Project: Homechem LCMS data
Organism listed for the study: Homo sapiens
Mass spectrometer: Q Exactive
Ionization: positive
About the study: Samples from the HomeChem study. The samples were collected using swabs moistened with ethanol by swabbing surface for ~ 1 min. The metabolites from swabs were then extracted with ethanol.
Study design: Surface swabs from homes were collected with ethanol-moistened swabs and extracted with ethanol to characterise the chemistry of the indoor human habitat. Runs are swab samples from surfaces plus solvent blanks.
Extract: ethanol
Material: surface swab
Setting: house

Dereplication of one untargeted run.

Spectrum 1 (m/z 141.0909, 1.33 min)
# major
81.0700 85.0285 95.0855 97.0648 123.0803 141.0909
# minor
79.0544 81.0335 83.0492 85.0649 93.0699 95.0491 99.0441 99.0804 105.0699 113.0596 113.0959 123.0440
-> Ion formula C8H13O2+; adduct and structure open. Estimated probability 1.00.
Peak formulas, by exact mass: 79.0544 C6H7+ loss of C2H6O2; 81.0700 C6H9+ loss of C2H4O2; 85.0285 C4H5O2+ loss of C4H8; 85.0649 C5H9O+ loss of C3H4O; 93.0699 C7H9+ loss of CH4O2; 95.0491 C6H7O+ loss of C2H6O; 95.0855 C7H11+ loss of CH2O2; 97.0648 C6H9O+ loss of C2H4O; 99.0441 C5H7O2+ loss of C3H6; 99.0804 C6H11O+ loss of C2H2O; 105.0699 C8H9+ loss of 2 H2O; 123.0803 C8H11O+ loss of H2O; 141.0909 precursor

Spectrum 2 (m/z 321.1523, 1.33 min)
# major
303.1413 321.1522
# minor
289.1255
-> Ion formula C12H26NaO8+; adduct and structure open. This ion alone may not settle the call. Estimated probability 0.92.
Peak formulas, by exact mass: 289.1255 C11H22NaO7+ loss of CH4O; 303.1413 C12H24NaO7+ loss of H2O; 321.1522 precursor

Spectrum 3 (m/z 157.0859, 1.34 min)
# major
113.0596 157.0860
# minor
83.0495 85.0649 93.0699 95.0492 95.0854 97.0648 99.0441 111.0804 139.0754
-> Ion formula C8H13O3+; adduct and structure open. Estimated probability 1.00.
Peak formulas, by exact mass: 85.0649 C5H9O+ loss of C3H4O2; 93.0699 C7H9+ loss of CH2O2 + H2O; 95.0492 C6H7O+ loss of C2H6O2; 97.0648 C6H9O+ loss of C2H4O2; 99.0441 C5H7O2+ loss of C3H6O; 111.0804 C7H11O+ loss of CH2O2; 113.0596 C6H9O2+ loss of C2H4O; 139.0754 C8H11O2+ loss of H2O; 157.0860 precursor

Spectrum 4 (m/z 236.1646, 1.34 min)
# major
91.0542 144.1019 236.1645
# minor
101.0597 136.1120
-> Ion C14H22NO2+, likely [M]+ of C14H22NO2; structure open. Estimated probability 0.72.
Candidates for C14H22NO2 [M]+, with the chance of each: C[N+](C)(CCCCC(=O)O)Cc1ccccc1 (in silico) 17%; none of these 83%
Peak formulas, by exact mass: 91.0542 C7H7+; 101.0597 C5H9O2+; 144.1019 C7H14NO2+ loss of C7H8; 236.1645 precursor

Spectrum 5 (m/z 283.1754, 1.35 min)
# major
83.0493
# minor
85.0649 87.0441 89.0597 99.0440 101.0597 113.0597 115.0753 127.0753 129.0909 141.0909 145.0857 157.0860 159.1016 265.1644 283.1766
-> Ion C12H27O7+, likely [M+H]+ of C12H26O7; structure open. Estimated probability 0.96.
Peak formulas, by exact mass: 83.0493 C5H7O+; 85.0649 C5H9O+; 87.0441 C4H7O2+; 89.0597 C4H9O2+; 101.0597 C5H9O2+; 113.0597 C6H9O2+; 115.0753 C6H11O2+; 127.0753 C7H11O2+; 141.0909 C8H13O2+; 145.0857 C7H13O3+; 283.1766 precursor

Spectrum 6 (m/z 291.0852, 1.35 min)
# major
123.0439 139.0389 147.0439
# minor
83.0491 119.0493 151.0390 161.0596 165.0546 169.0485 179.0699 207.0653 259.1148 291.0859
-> [M+H]+ of epicatechin (C15H14O6); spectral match. Oc1cc(O)c2c(c1)OC(c1ccc(O)c(O)c1)C(O)C2 Alternative with the same formula: 3`,4,4`,5,7-Pentahydroxyflavan (Oc1cc(O)c2c(c1)OC(c1ccc(O)c(O)c1)CC2O). Belongs to Flavonoids.
Peak formulas, by exact mass: 119.0493 C8H7O+; 123.0439 C7H7O2+; 139.0389 C7H7O3+; 147.0439 C9H7O2+; 151.0390 C8H7O3+; 161.0596 C10H9O2+; 165.0546 C9H9O3+; 169.0485 C8H9O4+; 179.0699 C10H11O3+; 207.0653 C11H11O4+ loss of C4H4O2; 291.0859 precursor

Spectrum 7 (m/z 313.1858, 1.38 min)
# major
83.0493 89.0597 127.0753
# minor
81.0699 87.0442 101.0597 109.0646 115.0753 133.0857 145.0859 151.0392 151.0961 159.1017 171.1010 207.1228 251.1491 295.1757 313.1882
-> Ion C13H29O8+, likely [M+H]+ of C13H28O8; structure open. Estimated probability 0.99.
Candidates for C13H28O8 [M+H]+, with the chance of each: pentaerythritol ethoxylate (3/4 EO/OH), OCCOCC(COCCO)(COCCO)COCCO 17%; OCCOCCOCC(CO)(COCCO)COCCO 5%; none of these 78%
Peak formulas, by exact mass: 83.0493 C5H7O+; 87.0442 C4H7O2+; 89.0597 C4H9O2+; 101.0597 C5H9O2+; 115.0753 C6H11O2+; 127.0753 C7H11O2+; 133.0857 C6H13O3+; 145.0859 C7H13O3+; 151.0392 C8H7O3+; 171.1010 C9H15O3+; 295.1757 C13H27O7+ loss of H2O; 313.1882 precursor

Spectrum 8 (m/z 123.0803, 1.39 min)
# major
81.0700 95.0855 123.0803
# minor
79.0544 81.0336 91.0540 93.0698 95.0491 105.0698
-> Ion formula C8H11O+; adduct and structure open. Estimated probability 1.00.
Peak formulas, by exact mass: 79.0544 C6H7+ loss of C2H4O; 81.0336 C5H5O+ loss of C3H6; 81.0700 C6H9+ loss of C2H2O; 93.0698 C7H9+ loss of CH2O; 95.0491 C6H7O+ loss of C2H4; 95.0855 C7H11+ loss of CO; 105.0698 C8H9+ loss of H2O; 123.0803 precursor

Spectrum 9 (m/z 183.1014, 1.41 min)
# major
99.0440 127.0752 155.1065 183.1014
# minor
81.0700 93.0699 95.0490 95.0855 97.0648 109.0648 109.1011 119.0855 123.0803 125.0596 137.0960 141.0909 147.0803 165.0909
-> Ion formula C10H15O3+; adduct and structure open. Estimated probability 1.00.
Peak formulas, by exact mass: 81.0700 C6H9+; 93.0699 C7H9+ loss of C3H6O3; 95.0855 C7H11+ loss of C3H4O3; 97.0648 C6H9O+ loss of C4H6O2; 99.0440 C5H7O2+ loss of C5H8O; 123.0803 C8H11O+ loss of C2H4O2; 125.0596 C7H9O2+ loss of C3H6O; 127.0752 C7H11O2+ loss of C3H4O; 137.0960 C9H13O+ loss of CH2O2; 141.0909 C8H13O2+ loss of C2H2O; 147.0803 C10H11O+ loss of 2 H2O; 155.1065 C9H15O2+ loss of CO; 165.0909 C10H13O2+ loss of H2O; 183.1014 precursor

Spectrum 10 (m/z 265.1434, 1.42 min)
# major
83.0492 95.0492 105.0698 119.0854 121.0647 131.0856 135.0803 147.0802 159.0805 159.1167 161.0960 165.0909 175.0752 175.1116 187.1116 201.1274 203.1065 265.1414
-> Ion formula C15H21O4+; adduct and structure open. Estimated probability 1.00.
Peak formulas, by exact mass: 83.0492 C5H7O+; 95.0492 C6H7O+; 105.0698 C8H9+; 119.0854 C9H11+; 121.0647 C8H9O+; 131.0856 C10H11+; 135.0803 C9H11O+; 147.0802 C10H11O+; 159.0805 C11H11O+; 159.1167 C12H15+; 161.0960 C11H13O+; 165.0909 C10H13O2+; 175.0752 C11H11O2+ loss of C4H10O2; 175.1116 C12H15O+ loss of C3H6O3; 187.1116 C13H15O+ loss of C2H6O3; 201.1274 C14H17O+ loss of CH2O2 + H2O; 203.1065 C13H15O2+ loss of C2H6O2; 265.1414 precursor

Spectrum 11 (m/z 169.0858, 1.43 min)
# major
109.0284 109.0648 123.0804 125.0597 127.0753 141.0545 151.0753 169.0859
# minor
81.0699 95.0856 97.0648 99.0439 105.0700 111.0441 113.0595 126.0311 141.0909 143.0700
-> Ion formula C9H13O3+; adduct and structure open. Estimated probability 1.00.
Peak formulas, by exact mass: 81.0699 C6H9+ loss of C3H4O3; 95.0856 C7H11+ loss of C2H2O3; 97.0648 C6H9O+ loss of C3H4O2; 99.0439 C5H7O2+ loss of C4H6O; 105.0700 C8H9+ loss of CH2O2 + H2O; 109.0284 C6H5O2+ loss of C3H8O; 109.0648 C7H9O+ loss of C2H4O2; 111.0441 C6H7O2+ loss of C3H6O; 113.0595 C6H9O2+ loss of C3H4O; 123.0804 C8H11O+ loss of CH2O2; 125.0597 C7H9O2+ loss of C2H4O; 126.0311 C6H6O3+•; 127.0753 C7H11O2+ loss of C2H2O; 141.0545 C7H9O3+ loss of C2H4; 141.0909 C8H13O2+ loss of CO; 143.0700 C7H11O3+ loss of C2H2; 151.0753 C9H11O2+ loss of H2O; 169.0859 precursor

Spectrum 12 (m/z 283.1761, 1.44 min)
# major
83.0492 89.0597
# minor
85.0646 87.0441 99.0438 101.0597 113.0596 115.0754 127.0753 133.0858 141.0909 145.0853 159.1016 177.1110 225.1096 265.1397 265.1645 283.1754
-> Ion C12H27O7+, likely [M+H]+ of C12H26O7; structure open. Estimated probability 0.96.
Peak formulas, by exact mass: 83.0492 C5H7O+; 87.0441 C4H7O2+; 89.0597 C4H9O2+; 101.0597 C5H9O2+; 113.0596 C6H9O2+; 115.0754 C6H11O2+; 127.0753 C7H11O2+; 133.0858 C6H13O3+; 141.0909 C8H13O2+; 283.1754 precursor

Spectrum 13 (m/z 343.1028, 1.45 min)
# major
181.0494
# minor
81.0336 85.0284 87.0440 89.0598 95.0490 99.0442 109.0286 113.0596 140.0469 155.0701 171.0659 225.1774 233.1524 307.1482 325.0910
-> Ion formula C15H19O9+; adduct and structure open. Likely class: Tannins. Estimated probability 1.00.
Peak formulas, by exact mass: 81.0336 C5H5O+; 85.0284 C4H5O2+; 109.0286 C6H5O2+; 155.0701 C8H11O3+; 181.0494 C9H9O4+; 325.0910 C15H17O8+ loss of H2O

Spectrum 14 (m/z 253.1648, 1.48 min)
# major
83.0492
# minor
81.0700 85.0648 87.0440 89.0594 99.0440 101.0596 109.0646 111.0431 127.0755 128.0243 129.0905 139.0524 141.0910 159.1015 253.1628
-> Ion C11H25O6+, likely [M+H]+ of C11H24O6; structure open. Estimated probability 0.95.
Peak formulas, by exact mass: 81.0700 C6H9+; 83.0492 C5H7O+; 85.0648 C5H9O+; 87.0440 C4H7O2+; 89.0594 C4H9O2+; 99.0440 C5H7O2+; 101.0596 C5H9O2+; 109.0646 C7H9O+; 111.0431 C6H7O2+; 127.0755 C7H11O2+; 129.0905 C7H13O2+; 141.0910 C8H13O2+; 159.1015 C8H15O3+ loss of C3H10O3; 253.1628 precursor

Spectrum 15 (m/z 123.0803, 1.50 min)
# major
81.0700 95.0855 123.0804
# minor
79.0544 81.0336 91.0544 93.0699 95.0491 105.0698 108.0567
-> Ion formula C8H11O+; adduct and structure open. Estimated probability 1.00.
Peak formulas, by exact mass: 79.0544 C6H7+ loss of C2H4O; 81.0336 C5H5O+ loss of C3H6; 81.0700 C6H9+ loss of C2H2O; 91.0544 C7H7+ loss of CH4O; 93.0699 C7H9+ loss of CH2O; 95.0491 C6H7O+ loss of C2H4; 95.0855 C7H11+ loss of CO; 105.0698 C8H9+ loss of H2O; 123.0804 precursor

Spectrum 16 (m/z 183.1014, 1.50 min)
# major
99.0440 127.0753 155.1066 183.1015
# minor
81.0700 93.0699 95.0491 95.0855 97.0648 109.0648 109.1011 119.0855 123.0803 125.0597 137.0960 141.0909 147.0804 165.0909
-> Ion formula C10H15O3+; adduct and structure open. Estimated probability 1.00.
Peak formulas, by exact mass: 93.0699 C7H9+ loss of C3H6O3; 95.0855 C7H11+ loss of C3H4O3; 97.0648 C6H9O+ loss of C4H6O2; 99.0440 C5H7O2+ loss of C5H8O; 123.0803 C8H11O+ loss of C2H4O2; 125.0597 C7H9O2+ loss of C3H6O; 127.0753 C7H11O2+ loss of C3H4O; 137.0960 C9H13O+ loss of CH2O2; 141.0909 C8H13O2+ loss of C2H2O; 147.0804 C10H11O+ loss of 2 H2O; 155.1066 C9H15O2+ loss of CO; 165.0909 C10H13O2+ loss of H2O; 183.1015 precursor

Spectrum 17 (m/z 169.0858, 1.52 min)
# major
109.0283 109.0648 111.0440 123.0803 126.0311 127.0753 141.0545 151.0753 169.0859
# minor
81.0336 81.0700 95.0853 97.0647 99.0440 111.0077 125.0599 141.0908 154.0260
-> Ion formula C9H13O3+; adduct and structure open. Estimated probability 1.00.
Peak formulas, by exact mass: 81.0336 C5H5O+ loss of C4H8O2; 81.0700 C6H9+ loss of C3H4O3; 95.0853 C7H11+ loss of C2H2O3; 97.0647 C6H9O+ loss of C3H4O2; 99.0440 C5H7O2+ loss of C4H6O; 109.0283 C6H5O2+ loss of C3H8O; 109.0648 C7H9O+ loss of C2H4O2; 111.0077 C5H3O3+ loss of C4H10; 111.0440 C6H7O2+ loss of C3H6O; 123.0803 C8H11O+ loss of CH2O2; 125.0599 C7H9O2+ loss of C2H4O; 126.0311 C6H6O3+•; 127.0753 C7H11O2+ loss of C2H2O; 141.0545 C7H9O3+ loss of C2H4; 141.0908 C8H13O2+ loss of CO; 151.0753 C9H11O2+ loss of H2O; 169.0859 precursor

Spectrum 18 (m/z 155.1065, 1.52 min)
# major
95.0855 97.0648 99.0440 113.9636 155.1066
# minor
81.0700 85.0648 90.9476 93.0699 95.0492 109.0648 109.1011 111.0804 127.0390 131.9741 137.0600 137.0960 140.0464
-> Ion formula C9H15O2+; adduct and structure open. Estimated probability 1.00.
Peak formulas, by exact mass: 81.0700 C6H9+ loss of C3H6O2; 85.0648 C5H9O+ loss of C4H6O; 93.0699 C7H9+ loss of C2H6O2; 95.0492 C6H7O+ loss of C3H8O; 95.0855 C7H11+ loss of C2H4O2; 97.0648 C6H9O+ loss of C3H6O; 99.0440 C5H7O2+ loss of C4H8; 109.0648 C7H9O+ loss of C2H6O; 109.1011 C8H13+ loss of CH2O2; 111.0804 C7H11O+ loss of C2H4O; 137.0960 C9H13O+ loss of H2O; 155.1066 precursor

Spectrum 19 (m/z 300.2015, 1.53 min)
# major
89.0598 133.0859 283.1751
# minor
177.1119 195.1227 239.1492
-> [M+NH4]+ of C12H26O7: Hexaethylene glycol, OCCOCCOCCOCCOCCOCCO. Likely class: Organooxygen compounds. Estimated probability 0.95.
Candidates for C12H26O7 [M+NH4]+, with the chance of each: Hexaethylene glycol, OCCOCCOCCOCCOCCOCCO 95%; none of these 5%
Peak formulas, by exact mass: 89.0598 C4H9O2+ (piece *CCOCCO); 133.0859 C6H13O3+ (piece *CCOCCOCCO); 283.1751 C12H27O7+ loss of NH3

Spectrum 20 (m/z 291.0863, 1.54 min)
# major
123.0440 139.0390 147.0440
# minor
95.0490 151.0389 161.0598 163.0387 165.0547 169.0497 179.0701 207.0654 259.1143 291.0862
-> Putatively epicatechin (C15H14O6, [M+H]+): Oc1cc(O)c2c(c1)OC(c1ccc(O)c(O)c1)C(O)C2 Ambiguous: 3`,4,4`,5,7-Pentahydroxyflavan (Oc1cc(O)c2c(c1)OC(c1ccc(O)c(O)c1)CC2O) fits too. (Phenylpropanoids and polyketides / Flavonoids).
Peak formulas, by exact mass: 95.0490 C6H7O+; 123.0440 C7H7O2+; 139.0390 C7H7O3+; 147.0440 C9H7O2+; 151.0389 C8H7O3+; 161.0598 C10H9O2+; 163.0387 C9H7O3+; 165.0547 C9H9O3+; 169.0497 C8H9O4+; 179.0701 C10H11O3+; 207.0654 C11H11O4+ loss of C4H4O2; 291.0862 precursor

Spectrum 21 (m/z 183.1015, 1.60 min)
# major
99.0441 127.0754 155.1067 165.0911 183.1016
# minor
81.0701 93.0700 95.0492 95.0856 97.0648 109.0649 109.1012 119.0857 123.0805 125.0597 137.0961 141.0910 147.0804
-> Ion formula C10H15O3+; adduct and structure open. Estimated probability 1.00.
Peak formulas, by exact mass: 81.0701 C6H9+; 93.0700 C7H9+ loss of C3H6O3; 95.0856 C7H11+ loss of C3H4O3; 97.0648 C6H9O+ loss of C4H6O2; 99.0441 C5H7O2+ loss of C5H8O; 119.0857 C9H11+ loss of CH2O2 + H2O; 123.0805 C8H11O+ loss of C2H4O2; 125.0597 C7H9O2+ loss of C3H6O; 127.0754 C7H11O2+ loss of C3H4O; 137.0961 C9H13O+ loss of CH2O2; 141.0910 C8H13O2+ loss of C2H2O; 147.0804 C10H11O+ loss of 2 H2O; 155.1067 C9H15O2+ loss of CO; 165.0911 C10H13O2+ loss of H2O; 183.1016 precursor

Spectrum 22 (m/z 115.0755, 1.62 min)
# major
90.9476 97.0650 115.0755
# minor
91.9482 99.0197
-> Ion C6H11O2+, likely [M+H]+ of C6H10O2; structure open. Estimated probability 0.95.
Candidates for C6H10O2 [M+H]+, with the chance of each: 2-Hexenoic acid, CCCC=CC(=O)O 13%; Hexane-2,5-dione, CC(=O)CCC(C)=O 7%; 4-Methyl-2-pentenoic acid, CC(C)C=CC(=O)O 4%; 5-Hexanolide, CC1CCCC(=O)O1 4%; Cyclopentanecarboxylic acid, O=C(O)C1CCCC1 3%; none of these 69%
Peak formulas, by exact mass: 97.0650 C6H9O+ loss of H2O; 115.0755 precursor

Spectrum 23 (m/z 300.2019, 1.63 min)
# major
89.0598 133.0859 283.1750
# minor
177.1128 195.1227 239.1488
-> [M+NH4]+ of C12H26O7: Hexaethylene glycol, OCCOCCOCCOCCOCCOCCO. Likely class: Organooxygen compounds. Estimated probability 0.95.
Candidates for C12H26O7 [M+NH4]+, with the chance of each: Hexaethylene glycol, OCCOCCOCCOCCOCCOCCO 95%; none of these 5%
Peak formulas, by exact mass: 89.0598 C4H9O2+ (piece *CCOCCO); 133.0859 C6H13O3+ (piece *CCOCCOCCO); 283.1750 C12H27O7+ loss of NH3

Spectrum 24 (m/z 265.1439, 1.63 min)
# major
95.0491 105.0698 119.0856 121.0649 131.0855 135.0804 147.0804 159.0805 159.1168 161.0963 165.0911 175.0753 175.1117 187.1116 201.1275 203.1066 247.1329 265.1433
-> Ion formula C15H21O4+; adduct and structure open. Estimated probability 1.00.
Peak formulas, by exact mass: 95.0491 C6H7O+; 105.0698 C8H9+; 119.0856 C9H11+; 121.0649 C8H9O+; 131.0855 C10H11+; 135.0804 C9H11O+; 147.0804 C10H11O+; 159.0805 C11H11O+; 159.1168 C12H15+; 161.0963 C11H13O+; 165.0911 C10H13O2+; 175.0753 C11H11O2+ loss of C4H10O2; 175.1117 C12H15O+ loss of C3H6O3; 187.1116 C13H15O+ loss of C2H6O3; 201.1275 C14H17O+ loss of CH2O2 + H2O; 203.1066 C13H15O2+ loss of C2H6O2; 247.1329 C15H19O3+ loss of H2O; 265.1433 precursor

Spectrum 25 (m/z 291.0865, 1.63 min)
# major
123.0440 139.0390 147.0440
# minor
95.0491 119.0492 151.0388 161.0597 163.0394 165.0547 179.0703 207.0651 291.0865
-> epicatechin, C15H14O6, [M+H]+, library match (level 2). SMILES C1(O)Cc2c(O)cc(O)cc2OC1c1ccc(O)c(O)c1 The isomer 3`,4,4`,5,7-Pentahydroxyflavan (Oc1cc(O)c2c(c1)OC(c1ccc(O)c(O)c1)CC2O) fits about as well. Class: Phenylpropanoids and polyketides > Flavonoids.
Peak formulas, by exact mass: 95.0491 C6H7O+; 119.0492 C8H7O+; 123.0440 C7H7O2+; 139.0390 C7H7O3+; 147.0440 C9H7O2+; 151.0388 C8H7O3+; 161.0597 C10H9O2+; 163.0394 C9H7O3+; 165.0547 C9H9O3+; 179.0703 C10H11O3+; 207.0651 C11H11O4+ loss of C4H4O2; 291.0865 precursor

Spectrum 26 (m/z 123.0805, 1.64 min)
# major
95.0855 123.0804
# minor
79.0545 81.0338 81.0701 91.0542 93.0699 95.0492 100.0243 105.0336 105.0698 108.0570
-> Ion formula C8H11O+; adduct and structure open. Estimated probability 1.00.
Peak formulas, by exact mass: 79.0545 C6H7+ loss of C2H4O; 81.0338 C5H5O+ loss of C3H6; 81.0701 C6H9+ loss of C2H2O; 93.0699 C7H9+ loss of CH2O; 95.0492 C6H7O+ loss of C2H4; 95.0855 C7H11+ loss of CO; 105.0698 C8H9+ loss of H2O; 123.0804 precursor

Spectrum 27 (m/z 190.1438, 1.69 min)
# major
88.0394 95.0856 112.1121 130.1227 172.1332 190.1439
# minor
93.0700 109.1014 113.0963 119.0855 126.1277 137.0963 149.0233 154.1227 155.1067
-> Ion C9H20NO3+, likely [M+H]+ of C9H19NO3; structure open. Likely class: Carboxylic acids and derivatives. Estimated probability 0.99.
Candidates for C9H19NO3 [M+H]+, with the chance of each: CCCCCC(O)C(N)CC(=O)O (in silico) 19%; CCCCC(O)CC(N)CC(=O)O (in silico) 3%; none of these 78%
Peak formulas, by exact mass: 88.0394 C3H6NO2+; 93.0700 C7H9+ loss of C2H11NO3; 95.0856 C7H11+ loss of C2H9NO3; 109.1014 C8H13+ loss of CH7NO3; 112.1121 C7H14N+ loss of C2H6O3; 126.1277 C8H16N+ loss of CH2O2 + H2O; 130.1227 C7H16NO+ loss of C2H4O2; 137.0963 C9H13O+ loss of 2 H2O + NH3; 154.1227 C9H16NO+ loss of 2 H2O; 155.1067 C9H15O2+ loss of H2O + NH3; 172.1332 C9H18NO2+ loss of H2O; 190.1439 precursor

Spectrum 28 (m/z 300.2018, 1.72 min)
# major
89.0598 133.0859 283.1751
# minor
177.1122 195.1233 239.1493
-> [M+NH4]+ of C12H26O7: Hexaethylene glycol, OCCOCCOCCOCCOCCOCCO. Likely class: Organooxygen compounds. Estimated probability 0.95.
Candidates for C12H26O7 [M+NH4]+, with the chance of each: Hexaethylene glycol, OCCOCCOCCOCCOCCOCCO 95%; none of these 5%
Peak formulas, by exact mass: 89.0598 C4H9O2+ (piece *CCOCCO); 133.0859 C6H13O3+ (piece *CCOCCOCCO); 283.1751 C12H27O7+ loss of NH3

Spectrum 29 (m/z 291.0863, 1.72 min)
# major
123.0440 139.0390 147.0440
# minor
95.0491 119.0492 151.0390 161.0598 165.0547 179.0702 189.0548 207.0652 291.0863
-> [M+H]+, C15H14O6, Oc1cc(O)c2c(c1)OC(c1ccc(O)c(O)c1)C(O)C2, epicatechin [level 2] Could also be 3`,4,4`,5,7-Pentahydroxyflavan (Oc1cc(O)c2c(c1)OC(c1ccc(O)c(O)c1)CC2O). Compound class: Phenylpropanoids and polyketides / Flavonoids.
Peak formulas, by exact mass: 95.0491 C6H7O+; 119.0492 C8H7O+; 123.0440 C7H7O2+; 139.0390 C7H7O3+; 147.0440 C9H7O2+; 151.0390 C8H7O3+; 161.0598 C10H9O2+; 165.0547 C9H9O3+; 179.0702 C10H11O3+; 189.0548 C11H9O3+; 207.0652 C11H11O4+ loss of C4H4O2; 291.0863 precursor
